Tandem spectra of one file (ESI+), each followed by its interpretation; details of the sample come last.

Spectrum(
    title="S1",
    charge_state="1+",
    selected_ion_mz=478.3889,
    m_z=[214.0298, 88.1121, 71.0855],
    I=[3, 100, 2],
    label=["", "C5H14N+", ""]
)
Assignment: The ion is C29H52NO4+. Class: Steroids and steroid derivatives. Eluted at 9.5 min. CE 30.

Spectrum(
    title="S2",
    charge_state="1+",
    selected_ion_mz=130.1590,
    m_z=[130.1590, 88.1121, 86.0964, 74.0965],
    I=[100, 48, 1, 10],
    label=["C8H20N+ (precursor)", "C5H14N+ (loss of C3H6)", "", "C4H12N+ (loss of C4H8)"]
)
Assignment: The ion is C8H20N+. Class: Organonitrogen compounds. Eluted at 9.6 min. CE 30.

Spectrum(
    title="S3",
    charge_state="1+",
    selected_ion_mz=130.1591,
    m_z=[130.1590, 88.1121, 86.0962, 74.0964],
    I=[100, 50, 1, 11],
    label=["C8H20N+ (precursor)", "C5H14N+ (loss of C3H6)", "", "C4H12N+ (loss of C4H8)"]
)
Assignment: The ion is C8H20N+. Class: Organonitrogen compounds. Eluted at 9.6 min. CE 30.

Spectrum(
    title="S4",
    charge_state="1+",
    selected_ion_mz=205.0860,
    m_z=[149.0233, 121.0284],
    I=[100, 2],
    label=["C8H5O3+ (loss of C4H8)", ""]
)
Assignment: The ion is C12H13O3+. Possibly formed in the source. Eluted at 9.5 min. CE 30.

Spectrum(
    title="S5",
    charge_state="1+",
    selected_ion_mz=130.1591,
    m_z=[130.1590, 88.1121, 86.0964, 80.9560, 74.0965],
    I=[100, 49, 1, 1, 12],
    label=["C8H20N+ (precursor)", "C5H14N+ (loss of C3H6)", "", "", "C4H12N+ (loss of C4H8)"]
)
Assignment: The ion is C8H20N+. Class: Organonitrogen compounds. Eluted at 9.5 min. CE 30.

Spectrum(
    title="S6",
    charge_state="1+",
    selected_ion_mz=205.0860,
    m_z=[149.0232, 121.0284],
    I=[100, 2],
    label=["C8H5O3+ (loss of C4H8)", ""]
)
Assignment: The ion is C12H13O3+. Possibly formed in the source. Eluted at 9.6 min. CE 30.

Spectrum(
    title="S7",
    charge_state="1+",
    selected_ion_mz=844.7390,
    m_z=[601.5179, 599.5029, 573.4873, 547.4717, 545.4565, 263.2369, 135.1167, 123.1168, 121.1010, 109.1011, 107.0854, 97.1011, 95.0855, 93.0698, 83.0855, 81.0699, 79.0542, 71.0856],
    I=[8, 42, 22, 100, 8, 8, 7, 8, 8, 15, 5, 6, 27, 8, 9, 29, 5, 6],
    label=["C39H69O4+", "C39H67O4+", "C37H65O4+", "C35H63O4+", "C35H61O4+", "C18H31O+", "C10H15+", "C9H15+", "C9H13+", "C8H13+", "C8H11+", "C7H13+", "C7H11+", "C7H9+", "C6H11+", "C6H9+", "C6H7+", "C5H11+"]
)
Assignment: Lipid: TG 50:4 (C53H94O6, [M+NH4]+). Eluted at 9.5 min. CE 30.

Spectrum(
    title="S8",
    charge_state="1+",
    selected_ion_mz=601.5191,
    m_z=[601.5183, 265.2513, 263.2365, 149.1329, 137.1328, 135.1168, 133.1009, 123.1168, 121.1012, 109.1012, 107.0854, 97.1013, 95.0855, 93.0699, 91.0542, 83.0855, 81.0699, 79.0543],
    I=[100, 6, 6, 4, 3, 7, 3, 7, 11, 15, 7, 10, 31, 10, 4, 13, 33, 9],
    label=["C39H69O4+ (precursor)", "", "C18H31O+", "C11H17+", "C10H17+", "C10H15+", "C10H13+", "C9H15+", "C9H13+", "C8H13+", "C8H11+", "C7H13+", "C7H11+", "C7H9+", "C7H7+", "C6H11+", "C6H9+", "C6H7+"]
)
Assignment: The ion is C39H69O4+. Class: Glycerolipids. Eluted at 9.6 min. CE 30.

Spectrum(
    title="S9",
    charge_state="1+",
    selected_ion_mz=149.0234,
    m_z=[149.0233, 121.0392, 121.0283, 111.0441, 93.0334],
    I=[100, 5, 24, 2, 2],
    label=["C8H5O3+ (precursor)", "", "C7H5O2+ (loss of CO)", "", "C6H5O+ (loss of C2O2)"]
)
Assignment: The ion is C8H5O3+. Eluted at 9.6 min. CE 30.

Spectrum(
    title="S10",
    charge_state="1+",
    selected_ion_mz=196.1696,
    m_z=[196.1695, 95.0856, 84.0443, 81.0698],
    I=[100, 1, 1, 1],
    label=["C12H22NO+ (precursor)", "C7H11+ (loss of C5H11NO)", "C4H6NO+ (loss of C8H16)", "C6H9+ (loss of C6H13NO)"]
)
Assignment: The ion is C12H22NO+. Eluted at 9.6 min. CE 30.

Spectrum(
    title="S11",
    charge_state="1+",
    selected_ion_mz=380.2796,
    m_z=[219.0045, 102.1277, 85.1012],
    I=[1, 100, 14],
    label=["", "C6H16N+", "C6H13+"]
)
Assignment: The ion is C22H38NO4+. Eluted at 9.6 min. CE 30.

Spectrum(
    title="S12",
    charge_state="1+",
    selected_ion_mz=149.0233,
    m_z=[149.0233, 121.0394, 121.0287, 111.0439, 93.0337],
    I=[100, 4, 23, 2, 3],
    label=["C8H5O3+ (precursor)", "", "C7H5O2+ (loss of CO)", "", "C6H5O+ (loss of C2O2)"]
)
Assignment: The ion is C8H5O3+. Eluted at 9.5 min. CE 30.

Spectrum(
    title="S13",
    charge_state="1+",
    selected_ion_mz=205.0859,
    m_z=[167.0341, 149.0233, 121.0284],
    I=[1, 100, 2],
    label=["", "C8H5O3+ (loss of C4H8)", ""]
)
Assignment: The ion is C12H13O3+. Possibly formed in the source. Eluted at 9.5 min. CE 30.

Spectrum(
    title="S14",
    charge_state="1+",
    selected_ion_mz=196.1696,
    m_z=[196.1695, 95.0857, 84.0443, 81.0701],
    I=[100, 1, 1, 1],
    label=["C12H22NO+ (precursor)", "C7H11+ (loss of C5H11NO)", "C4H6NO+ (loss of C8H16)", "C6H9+ (loss of C6H13NO)"]
)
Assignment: The ion is C12H22NO+. Eluted at 9.5 min. CE 30.

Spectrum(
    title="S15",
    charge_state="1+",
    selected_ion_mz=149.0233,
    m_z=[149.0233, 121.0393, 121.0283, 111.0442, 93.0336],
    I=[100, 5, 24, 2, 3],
    label=["C8H5O3+ (precursor)", "", "C7H5O2+ (loss of CO)", "", "C6H5O+ (loss of C2O2)"]
)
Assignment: The ion is C8H5O3+. Eluted at 9.6 min. CE 30.

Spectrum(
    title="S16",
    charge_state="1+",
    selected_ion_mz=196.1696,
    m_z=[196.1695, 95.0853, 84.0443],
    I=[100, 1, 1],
    label=["C12H22NO+ (precursor)", "C7H11+ (loss of C5H11NO)", "C4H6NO+ (loss of C8H16)"]
)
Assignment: The ion is C12H22NO+. Eluted at 9.5 min. CE 30.

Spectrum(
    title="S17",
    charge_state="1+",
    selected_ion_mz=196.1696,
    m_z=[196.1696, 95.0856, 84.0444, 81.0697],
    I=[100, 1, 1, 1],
    label=["C12H22NO+ (precursor)", "C7H11+ (loss of C5H11NO)", "C4H6NO+ (loss of C8H16)", "C6H9+ (loss of C6H13NO)"]
)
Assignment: The ion is C12H22NO+. Eluted at 9.6 min. CE 30.

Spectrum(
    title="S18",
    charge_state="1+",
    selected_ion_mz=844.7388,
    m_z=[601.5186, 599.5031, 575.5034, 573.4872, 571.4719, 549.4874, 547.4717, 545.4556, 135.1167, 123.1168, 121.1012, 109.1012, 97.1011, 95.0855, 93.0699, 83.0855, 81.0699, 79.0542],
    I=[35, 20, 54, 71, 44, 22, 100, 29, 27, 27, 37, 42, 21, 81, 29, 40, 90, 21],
    label=["C39H69O4+", "C39H67O4+", "C37H67O4+", "C37H65O4+", "C37H63O4+", "C35H65O4+", "C35H63O4+", "C35H61O4+", "C10H15+", "C9H15+", "C9H13+", "C8H13+", "C7H13+", "C7H11+", "C7H9+", "C6H11+", "C6H9+", "C6H7+"]
)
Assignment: triacylglycerol; TG 50:4; C53H94O6; [M+NH4]+. Eluted at 9.6 min. CE 30.

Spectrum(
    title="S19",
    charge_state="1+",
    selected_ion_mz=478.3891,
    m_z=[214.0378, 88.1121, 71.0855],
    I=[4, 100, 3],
    label=["", "C5H14N+", ""]
)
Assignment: The ion is C29H52NO4+. Class: Steroids and steroid derivatives. Eluted at 9.6 min. CE 30.

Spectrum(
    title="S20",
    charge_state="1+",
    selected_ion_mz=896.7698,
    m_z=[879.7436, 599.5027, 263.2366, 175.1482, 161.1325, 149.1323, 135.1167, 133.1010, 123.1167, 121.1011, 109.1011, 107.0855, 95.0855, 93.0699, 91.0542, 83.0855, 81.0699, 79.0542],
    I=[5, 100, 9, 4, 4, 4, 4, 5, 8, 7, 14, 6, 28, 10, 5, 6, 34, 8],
    label=["C57H99O6+ (loss of NH3)", "C39H67O4+", "C18H31O+", "C13H19+", "C12H17+", "C11H17+", "C10H15+", "C10H13+", "C9H15+", "C9H13+", "C8H13+", "C8H11+", "C7H11+", "C7H9+", "C7H7+", "C6H11+", "C6H9+", "C6H7+"]
)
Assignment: Lipid: TG 54:6 (C57H98O6, [M+NH4]+). Eluted at 9.6 min. CE 30.

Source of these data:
Sample origin: Homo sapiens
Mass spectrometer: Thermo Q Exactive HF hybrid Orbitrap
Run details: method: reversed phase C18, positive mode; treatment: fatty acid supplementation; mass range: lowmz; genotype: HADHA knockout; time: 6 days; material: iPSC-derived cardiomyocytes
Project: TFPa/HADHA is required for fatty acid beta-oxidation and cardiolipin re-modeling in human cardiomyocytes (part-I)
